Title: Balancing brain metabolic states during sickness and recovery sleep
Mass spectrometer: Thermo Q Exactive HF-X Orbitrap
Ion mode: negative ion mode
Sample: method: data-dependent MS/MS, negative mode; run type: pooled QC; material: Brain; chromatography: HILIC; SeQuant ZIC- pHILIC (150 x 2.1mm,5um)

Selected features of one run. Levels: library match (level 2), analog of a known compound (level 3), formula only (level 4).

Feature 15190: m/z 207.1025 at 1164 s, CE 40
137.024 | 1.000 <C7H5O3- loss of C5H10>
93.034 | 0.996 <C6H5O->
207.103 | 0.819 <C12H15O3- (precursor)>
85.066 | 0.140 <C5H9O->
126.929 | 0.124
197.895 | 0.112
78.959 | 0.097
91.018 | 0.059
160.886 | 0.055
Identity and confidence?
C12H15O3-; most likely C12H16O3 as [M-H]-. No structure assigned. Confidence 1.00.
Structure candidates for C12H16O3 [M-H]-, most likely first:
- Isoamyl salicylate, CC(C)CCOC(=O)c1ccccc1O 36%
- Amyl salicylate, CCCCCOC(=O)c1ccccc1O 21%
- 2-methylbutyl 2-hydroxybenzoate, CCC(C)COC(=O)c1ccccc1O 4%
- none of these 39%

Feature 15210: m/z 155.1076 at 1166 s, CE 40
155.108 | 1.000 <C9H15O2- (precursor)>
84.021 | 0.264
137.097 | 0.243 <C9H13O- loss of H2O>
115.920 | 0.211
70.030 | 0.135
111.081 | 0.129 <C7H11O- loss of C2H4O>
137.061 | 0.102
111.045 | 0.100 <C6H7O2- loss of C3H8>
96.009 | 0.098
55.019 | 0.094 <C3H3O->
What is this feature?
C9H15O2-; most likely C9H16O2 as [M-H]-. No structure assigned. Confidence 0.96.

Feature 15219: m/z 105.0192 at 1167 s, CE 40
59.014 | 1.000 <C2H3O2- loss of CH2O2>
105.019 | 0.391 <C3H5O4- (precursor)>
78.959 | 0.329
61.029 | 0.324 <C2H5O2- loss of CO2>
59.996 | 0.151
75.009 | 0.125 <C2H3O3- loss of CH2O>
72.993 | 0.106 <C2HO3- loss of CH4O>
71.964 | 0.074
Identity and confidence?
Composition C3H5O4-; not identified further. Confidence 0.99.

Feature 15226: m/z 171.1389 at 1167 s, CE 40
171.139 | 1.000 <C10H19O2- (precursor)>
127.077 | 0.052 <C7H11O2- loss of C3H8>
96.960 | 0.028
127.113 | 0.014 <C8H15O- loss of C2H4O>
59.014 | 0.012 <C2H3O2->
83.050 | 0.008 <C5H7O- loss of C5H12O>
109.066 | 0.007 <C7H9O- loss of C3H10O>
71.050 | 0.006 <C4H7O->
141.127 | 0.006
Which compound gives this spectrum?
C10H19O2-; most likely C10H20O2 as [M-H]-. No structure assigned. Confidence 0.96.

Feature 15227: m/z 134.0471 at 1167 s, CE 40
134.047 | 1.000 <C5H4N5- (precursor)>
107.036 | 0.183 <C4H3N4- loss of HCN>
92.025 | 0.043 <C4H2N3- loss of CH2N2>
Which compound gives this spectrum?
Composition C5H4N5-; not identified further. Confidence 1.00.

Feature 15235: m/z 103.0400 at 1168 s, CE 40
103.040 | 1.000 <C4H7O3- (precursor)>
57.034 | 0.854 <C3H5O- loss of CH2O2>
71.050 | 0.617
59.014 | 0.559 <C2H3O2- loss of C2H4O>
59.025 | 0.523
73.029 | 0.255 <C3H5O2- loss of CH2O>
What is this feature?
Composition C4H7O3-; not identified further. Confidence 1.00.

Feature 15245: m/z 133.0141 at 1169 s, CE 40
115.003 | 1.000 <C4H3O4- loss of H2O>
107.036 | 0.504
71.014 | 0.473 <C3H3O2- loss of CH2O3>
115.921 | 0.410
133.014 | 0.385 <C4H5O5- (precursor)>
73.029 | 0.240
75.045 | 0.193
Which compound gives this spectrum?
Composition C4H5O5-; not identified further. Confidence 1.00.

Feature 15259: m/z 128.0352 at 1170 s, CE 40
128.035 | 1.000 <C5H6NO3- (precursor)>
82.030 | 0.023 <C4H4NO- loss of CH2O2>
115.016 | 0.011
70.981 | 0.009
Best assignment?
Composition C5H6NO3-; not identified further. Confidence 1.00.

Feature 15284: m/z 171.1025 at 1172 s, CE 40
171.104 | 1.000 <C9H15O3- (precursor)>
127.076 | 0.555 <C7H11O2- loss of C2H4O>
96.960 | 0.299
127.113 | 0.203 <C8H15O- loss of CO2>
59.014 | 0.188 <C2H3O2->
153.091 | 0.074 <C9H13O2- loss of H2O>
78.959 | 0.074
71.050 | 0.066 <C4H7O->
57.034 | 0.063 <C3H5O->
83.051 | 0.060 <C5H7O- loss of C4H8O2>
What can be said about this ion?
Composition C9H15O3-; not identified further. Confidence 0.99.

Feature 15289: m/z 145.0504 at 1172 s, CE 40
101.061 | 1.000 <C5H9O2- loss of CO2>
83.050 | 0.607 <C5H7O- loss of CH2O3>
100.926 | 0.584
145.051 | 0.470 <C6H9O4- (precursor)>
99.081 | 0.317
Best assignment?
Composition C6H9O4-; not identified further. Confidence 1.00.

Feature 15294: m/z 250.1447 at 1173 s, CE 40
250.145 | 1.000 <C14H20NO3- (precursor)>
178.051 | 0.132 <C9H8NO3- loss of C5H12>
179.059 | 0.039 <C9H9NO3-•>
218.119 | 0.038 <C13H16NO2- loss of CH4O>
234.113 | 0.028 <C13H16NO3- loss of CH4>
201.860 | 0.015
78.958 | 0.013
What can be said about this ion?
C14H20NO3-; most likely C14H21NO3 as [M-H]-. No structure assigned. Confidence 0.94.

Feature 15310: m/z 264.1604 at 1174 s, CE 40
264.160 | 1.000 <C15H22NO3- (precursor)>
178.051 | 0.650 <C9H8NO3- loss of C6H14>
229.806 | 0.083
179.059 | 0.069 <C9H9NO3-•>
153.007 | 0.054
192.066 | 0.051 <C10H10NO3- loss of C5H12>
78.959 | 0.044
152.152 | 0.030
Annotation?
C15H22NO3-; most likely C15H23NO3 as [M-H]-. No structure assigned. Confidence 0.97.

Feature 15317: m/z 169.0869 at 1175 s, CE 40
125.097 | 1.000 <C8H13O- loss of CO2>
169.086 | 0.110 <C9H13O3- (precursor)>
57.034 | 0.042 <C3H5O->
78.959 | 0.033
69.035 | 0.028
151.076 | 0.027
105.925 | 0.027
Which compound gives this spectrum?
C9H13O3-; most likely C9H14O3 as [M-H]-. No structure assigned. Confidence 0.93.

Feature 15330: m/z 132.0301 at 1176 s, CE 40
88.040 | 1.000 <C3H6NO2- loss of CO2>
115.003 | 0.466 <C4H3O4- loss of NH3>
132.030 | 0.407 <C4H6NO4- (precursor)>
71.014 | 0.192 <C3H3O2- loss of CH3NO2>
53.038 | 0.083
124.870 | 0.080
72.992 | 0.070
50.936 | 0.069
Identity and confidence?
Composition C4H6NO4-; not identified further. Confidence 1.00.

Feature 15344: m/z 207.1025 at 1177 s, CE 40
137.024 | 1.000 <C7H5O3- loss of C5H10>
93.035 | 0.962 <C6H5O->
207.103 | 0.686 <C12H15O3- (precursor)>
126.929 | 0.199
85.066 | 0.165 <C5H9O->
78.959 | 0.159
197.894 | 0.137
91.018 | 0.088
161.886 | 0.074
68.064 | 0.055
Which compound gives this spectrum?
C12H15O3-; most likely C12H16O3 as [M-H]-. No structure assigned. Class: Benzene and substituted derivatives. Confidence 1.00.
Structure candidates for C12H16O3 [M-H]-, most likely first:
- Isoamyl salicylate, CC(C)CCOC(=O)c1ccccc1O 36%
- Amyl salicylate, CCCCCOC(=O)c1ccccc1O 21%
- 2-methylbutyl 2-hydroxybenzoate, CCC(C)COC(=O)c1ccccc1O 4%
- none of these 39%

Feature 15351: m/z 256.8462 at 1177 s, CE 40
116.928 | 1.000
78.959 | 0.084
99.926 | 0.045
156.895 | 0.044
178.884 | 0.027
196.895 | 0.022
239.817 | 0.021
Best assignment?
No annotation.

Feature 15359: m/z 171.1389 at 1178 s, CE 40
171.139 | 1.000 <C10H19O2- (precursor)>
127.076 | 0.058 <C7H11O2- loss of C3H8>
96.960 | 0.021
127.113 | 0.013 <C8H15O- loss of C2H4O>
59.014 | 0.011 <C2H3O2->
113.025 | 0.009
153.092 | 0.008
155.146 | 0.007
120.999 | 0.006
Identity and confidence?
C10H19O2-; most likely C10H20O2 as [M-H]-. No structure assigned. Confidence 0.95.

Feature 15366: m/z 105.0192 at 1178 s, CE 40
59.014 | 1.000 <C2H3O2- loss of CH2O2>
105.019 | 0.394 <C3H5O4- (precursor)>
78.959 | 0.316
61.029 | 0.260 <C2H5O2- loss of CO2>
72.993 | 0.132 <C2HO3- loss of CH4O>
52.060 | 0.081
59.996 | 0.078
What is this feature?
Composition C3H5O4-; not identified further. Confidence 1.00.

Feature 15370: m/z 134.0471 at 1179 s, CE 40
134.047 | 1.000 <C5H4N5- (precursor)>
107.036 | 0.178 <C4H3N4- loss of HCN>
92.025 | 0.040 <C4H2N3- loss of CH2N2>
90.923 | 0.007
99.925 | 0.007
75.009 | 0.006
95.970 | 0.005
Identity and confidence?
Composition C5H4N5-; not identified further. Confidence 1.00.

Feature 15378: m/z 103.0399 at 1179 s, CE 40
57.034 | 1.000 <C3H5O- loss of CH2O2>
103.040 | 0.945 <C4H7O3- (precursor)>
59.014 | 0.688 <C2H3O2- loss of C2H4O>
71.050 | 0.558
61.060 | 0.282
Annotation?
Composition C4H7O3-; not identified further. Confidence 1.00.

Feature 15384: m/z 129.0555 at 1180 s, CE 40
129.056 | 1.000 <C6H9O3- (precursor)>
85.029 | 0.604 <C4H5O2- loss of C2H4O>
59.014 | 0.365 <C2H3O2- loss of C4H6O>
85.066 | 0.351 <C5H9O- loss of CO2>
111.045 | 0.334 <C6H7O2- loss of H2O>
57.034 | 0.306 <C3H5O- loss of C3H4O2>
51.018 | 0.250
65.903 | 0.240
51.073 | 0.231
Which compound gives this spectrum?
Composition C6H9O3-; not identified further. Confidence 1.00.

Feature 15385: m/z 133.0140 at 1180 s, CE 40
115.003 | 1.000 <C4H3O4- loss of H2O>
71.014 | 0.449 <C3H3O2- loss of CH2O3>
133.014 | 0.420 <C4H5O5- (precursor)>
73.029 | 0.222
107.036 | 0.148
115.921 | 0.128
75.045 | 0.106
92.025 | 0.094
What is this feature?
Composition C4H5O5-; not identified further. Confidence 1.00.

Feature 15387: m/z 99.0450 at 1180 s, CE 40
57.034 | 1.000 <C3H5O- loss of C2H2O>
99.045 | 0.931 <C5H7O2- (precursor)>
80.963 | 0.323
What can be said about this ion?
C5H7O2-; most likely C5H8O2 as [M-H]-. No structure assigned. Confidence 0.98.
Structure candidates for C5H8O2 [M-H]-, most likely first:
- penta-1,4-diene-2,4-diol, C=C(O)CC(=C)O 30%
- none of these 70%

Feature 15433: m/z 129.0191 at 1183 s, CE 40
57.034 | 1.000 <C3H5O- loss of C2O3>
85.029 | 0.952 <C4H5O2- loss of CO2>
59.014 | 0.910 <C2H3O2- loss of C3H2O2>
94.927 | 0.677
Best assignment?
Composition C5H5O4-; not identified further. Confidence 1.00.

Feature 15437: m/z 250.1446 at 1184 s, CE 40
250.145 | 1.000 <C14H20NO3- (precursor)>
178.051 | 0.105 <C9H8NO3- loss of C5H12>
179.059 | 0.037 <C9H9NO3-•>
218.118 | 0.034 <C13H16NO2- loss of CH4O>
234.113 | 0.029 <C13H16NO3- loss of CH4>
168.134 | 0.012
What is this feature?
C14H20NO3-; most likely C14H21NO3 as [M-H]-. No structure assigned. Confidence 0.94.

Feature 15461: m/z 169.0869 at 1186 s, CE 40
125.097 | 1.000 <C8H13O- loss of CO2>
169.086 | 0.120 <C9H13O3- (precursor)>
57.034 | 0.040
71.014 | 0.031
151.076 | 0.029
What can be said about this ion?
C9H13O3-; most likely C9H14O3 as [M-H]-. No structure assigned. Confidence 0.97.
Structure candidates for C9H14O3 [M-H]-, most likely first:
- CC(=O)C1CC(C(=O)O)C1(C)C 7%
- 2,2-dimethyl-4-oxocyclohexane-1-carboxylic acid, CC1(C)CC(=O)CCC1C(=O)O 7%
- 3,3-dimethyl-4-oxocyclohexane-1-carboxylic acid, CC1(C)CC(C(=O)O)CCC1=O 5%
- 2,2-dimethyl-5-oxocyclohexane-1-carboxylic acid, CC1(C)CCC(=O)CC1C(=O)O 4%
- 1-methyl-2-oxabicyclo[2.2.2]octane-3-carboxylic acid, CC12CCC(CC1)C(C(=O)O)O2 3%
- none of these 74%

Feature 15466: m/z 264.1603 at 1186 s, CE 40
264.161 | 1.000 <C15H22NO3- (precursor)>
178.051 | 0.751 <C9H8NO3- loss of C6H14>
179.058 | 0.071
192.067 | 0.047 <C10H10NO3- loss of C5H12>
70.900 | 0.045
192.146 | 0.037
67.970 | 0.035
97.902 | 0.034
Which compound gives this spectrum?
C15H22NO3-; most likely C15H23NO3 as [M-H]-. No structure assigned. Confidence 0.98.

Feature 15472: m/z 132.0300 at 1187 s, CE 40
88.040 | 1.000 <C3H6NO2- loss of CO2>
115.004 | 0.566 <C4H3O4- loss of NH3>
132.030 | 0.556 <C4H6NO4- (precursor)>
71.014 | 0.186 <C3H3O2- loss of CH3NO2>
91.030 | 0.118
114.020 | 0.086 <C4H4NO3- loss of H2O>
Annotation?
Composition C4H6NO4-; not identified further. Confidence 1.00.

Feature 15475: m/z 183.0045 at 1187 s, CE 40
183.005 | 1.000 <C6H3N2O5- (precursor)>
153.006 | 0.198
123.009 | 0.193
137.012 | 0.096
90.923 | 0.074
95.014 | 0.066 <C5H3O2- loss of CN2O3>
109.016 | 0.059 <C5H3NO2-•>
106.918 | 0.044
122.941 | 0.034
113.980 | 0.031
Annotation?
Level 3: C6H4N2O5 | [M-H]- | 2,4-Dinitrophenol or isomer | O=[N+]([O-])c1ccc(O)c([N+](=O)[O-])c1

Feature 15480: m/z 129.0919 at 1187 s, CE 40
129.092 | 1.000 <C7H13O2- (precursor)>
85.029 | 0.030 <C4H5O2- loss of C3H8>
85.066 | 0.029 <C5H9O- loss of C2H4O>
83.013 | 0.025
59.013 | 0.020 <C2H3O2- loss of C5H10>
51.046 | 0.020
58.993 | 0.017
What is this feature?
C7H13O2-; most likely C7H14O2 as [M-H]-. No structure assigned. Class: Fatty Acyls. Confidence 0.92.
Structure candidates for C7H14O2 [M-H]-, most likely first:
- 3,4-dimethyl valeric acid, CC(C)C(C)CC(=O)O 4%
- 2-Ethyl-2-methylbutanoic acid, CCC(C)(CC)C(=O)O 4%
- 2,2-Dimethylpentanoic acid, CCCC(C)(C)C(=O)O 4%
- none of these 88%
